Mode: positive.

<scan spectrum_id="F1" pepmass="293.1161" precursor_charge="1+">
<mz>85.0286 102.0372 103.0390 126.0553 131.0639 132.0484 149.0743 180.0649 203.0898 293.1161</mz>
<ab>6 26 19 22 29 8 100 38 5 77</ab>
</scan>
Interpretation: Ion formula C11H21N2O5S+; adduct and structure open. Confidence 0.91. Observed at 2.0 min.
Assigned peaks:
- 85.0286 C4H5O2+
- 102.0372 C4H8NS+
- 103.0390 C4H7O3+
- 126.0553 C6H8NO2+
- 131.0639 C5H11N2S+
- 132.0484 C5H10NOS+
- 149.0743 C5H13N2OS+
- 180.0649 C9H10NO3+
- 293.1161 C11H21N2O5S+ (precursor)

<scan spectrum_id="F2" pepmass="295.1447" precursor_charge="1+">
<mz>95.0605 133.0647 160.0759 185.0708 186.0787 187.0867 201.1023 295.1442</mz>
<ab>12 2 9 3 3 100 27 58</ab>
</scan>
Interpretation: Likely formula C18H18N2O2 ([M+H]+, ion C18H19N2O2+). Confidence 0.96. Observed at 2.8 min.
Ranked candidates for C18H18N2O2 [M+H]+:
- COc1ccc(Cc2nc[nH]c2Cc2ccc(O)cc2)cc1 (in silico), p=0.12
- COc1ccc(C(Cc2ccc(O)cc2)c2cnc[nH]2)cc1 (in silico), p=0.03
- other, p=0.85
Assigned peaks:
- 95.0605 C5H7N2+
- 160.0759 C10H10NO+
- 187.0867 C11H11N2O+
- 201.1023 C12H13N2O+ (loss of C6H6O)
- 295.1442 C18H19N2O2+ (precursor)

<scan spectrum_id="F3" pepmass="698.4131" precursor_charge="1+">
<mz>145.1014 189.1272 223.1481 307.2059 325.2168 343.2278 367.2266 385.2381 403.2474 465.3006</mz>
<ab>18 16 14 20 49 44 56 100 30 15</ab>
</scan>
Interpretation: Likely formula C36H56O12 ([M+NH4]+, ion C36H60NO12+). Confidence 0.98. Observed at 3.0 min.
Ranked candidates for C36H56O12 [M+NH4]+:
- CC(C)(O)C=CC(O)C(C)(O)C1C(O)CC2(C)C3CC=C4C(CC(OC5OC(CO)C(O)C(O)C5O)C(=O)C4(C)C)C3(C)C(=O)CC12C (in silico), p=0.11
- CC1(C)C(=O)C(OC2OC(CO)C(O)C(O)C2O)CC2C1=CCC1C2(C)C(=O)CC2(C)C(C3(C)OC(C(C)(C)O)CC3O)C(O)CC12C, p=0.06
- CC(=CC1CC(C)(O)C2C(CC3(C)C4C(O)C=C5C(CC(OC6OC(CO)C(O)C(O)C6O)C(O)C5(C)C)C4(C)C(=O)CC23C)O1)CO, p=0.04
- other, p=0.79
Assigned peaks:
- 145.1014 C11H13+
- 189.1272 C13H17O+
- 223.1481 C17H19+
- 307.2059 C22H27O+
- 325.2168 C22H29O2+
- 343.2278 C22H31O3+
- 367.2266 C24H31O3+
- 385.2381 C24H33O4+
- 403.2474 C24H35O5+

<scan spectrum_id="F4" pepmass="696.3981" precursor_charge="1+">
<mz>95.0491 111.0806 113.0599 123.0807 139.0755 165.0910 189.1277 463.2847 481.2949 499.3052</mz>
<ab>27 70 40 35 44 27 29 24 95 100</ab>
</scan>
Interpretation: Likely formula C36H54O12 ([M+NH4]+, ion C36H58NO12+). Confidence 0.96. Observed at 3.2 min.
Ranked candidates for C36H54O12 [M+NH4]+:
- arvenin III, CC(C)(O)C=CC(=O)C(C)(O)C1C(O)CC2(C)C3CC=C4C(CC(OC5OC(CO)C(O)C(O)C5O)C(=O)C4(C)C)C3(C)C(=O)CC12C, p=0.12
- other, p=0.88
Assigned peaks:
- 95.0491 C6H7O+
- 111.0806 C7H11O+
- 113.0599 C6H9O2+
- 123.0807 C8H11O+
- 139.0755 C8H11O2+
- 165.0910 C10H13O2+
- 189.1277 C13H17O+
- 499.3052 C30H43O6+

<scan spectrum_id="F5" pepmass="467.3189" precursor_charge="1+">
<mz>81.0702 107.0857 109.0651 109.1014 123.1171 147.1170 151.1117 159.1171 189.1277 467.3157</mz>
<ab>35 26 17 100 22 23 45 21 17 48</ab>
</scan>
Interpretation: Ion formula C30H43O4+; adduct and structure open. Confidence 0.97. Observed at 3.2 min.
Assigned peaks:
- 81.0702 C6H9+
- 107.0857 C8H11+
- 109.0651 C7H9O+
- 109.1014 C8H13+
- 123.1171 C9H15+
- 147.1170 C11H15+
- 151.1117 C10H15O+
- 159.1171 C12H15+
- 189.1277 C13H17O+
- 467.3157 C30H43O4+ (precursor)

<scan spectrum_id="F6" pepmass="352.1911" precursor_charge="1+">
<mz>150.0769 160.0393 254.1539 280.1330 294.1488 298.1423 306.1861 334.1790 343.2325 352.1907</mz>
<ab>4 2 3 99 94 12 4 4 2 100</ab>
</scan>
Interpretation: Ion formula C22H26NO3+; adduct and structure open. Confidence 0.99. Observed at 5.2 min.
Assigned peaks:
- 280.1330 C18H18NO2+ (loss of C4H8O)
- 294.1488 C19H20NO2+ (loss of C3H6O)
- 306.1861 C21H24NO+ (loss of CH2O2)
- 352.1907 C22H26NO3+ (precursor)

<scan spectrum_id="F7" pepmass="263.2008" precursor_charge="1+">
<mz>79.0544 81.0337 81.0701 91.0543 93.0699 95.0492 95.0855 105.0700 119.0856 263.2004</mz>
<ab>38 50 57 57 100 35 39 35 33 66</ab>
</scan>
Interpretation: Ion formula C17H27O2+; adduct and structure open. Confidence 1.00. Observed at 5.3 min.
Assigned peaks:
- 79.0544 C6H7+
- 81.0337 C5H5O+
- 81.0701 C6H9+
- 91.0543 C7H7+
- 93.0699 C7H9+
- 95.0492 C6H7O+
- 95.0855 C7H11+
- 105.0700 C8H9+
- 119.0856 C9H11+
- 263.2004 C17H27O2+ (precursor)

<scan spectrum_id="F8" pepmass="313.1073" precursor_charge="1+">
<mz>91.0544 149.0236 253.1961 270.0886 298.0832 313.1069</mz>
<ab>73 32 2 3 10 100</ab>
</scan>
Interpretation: Ion formula probably C18H17O5+. Confidence 0.65. Observed at 5.3 min.
Assigned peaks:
- 91.0544 C7H7+
- 149.0236 C8H5O3+
- 298.0832 C17H14O5+•
- 313.1069 C18H17O5+ (precursor)

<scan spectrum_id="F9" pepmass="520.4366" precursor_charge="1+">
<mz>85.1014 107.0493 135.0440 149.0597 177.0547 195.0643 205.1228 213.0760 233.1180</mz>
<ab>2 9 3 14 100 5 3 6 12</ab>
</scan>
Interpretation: Likely formula C32H54O4 ([M+NH4]+, ion C32H58NO4+). Confidence 0.93. Observed at 6.9 min.
Assigned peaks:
- 107.0493 C7H7O+
- 149.0597 C9H9O2+
- 177.0547 C10H9O3+
- 233.1180 C14H17O3+

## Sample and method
Organism: Cucumis melo
Acquired on: Q Exactive
Material: root
Treatment: Pseudomonas 1606 and 3610 together
Title: bacterized plants
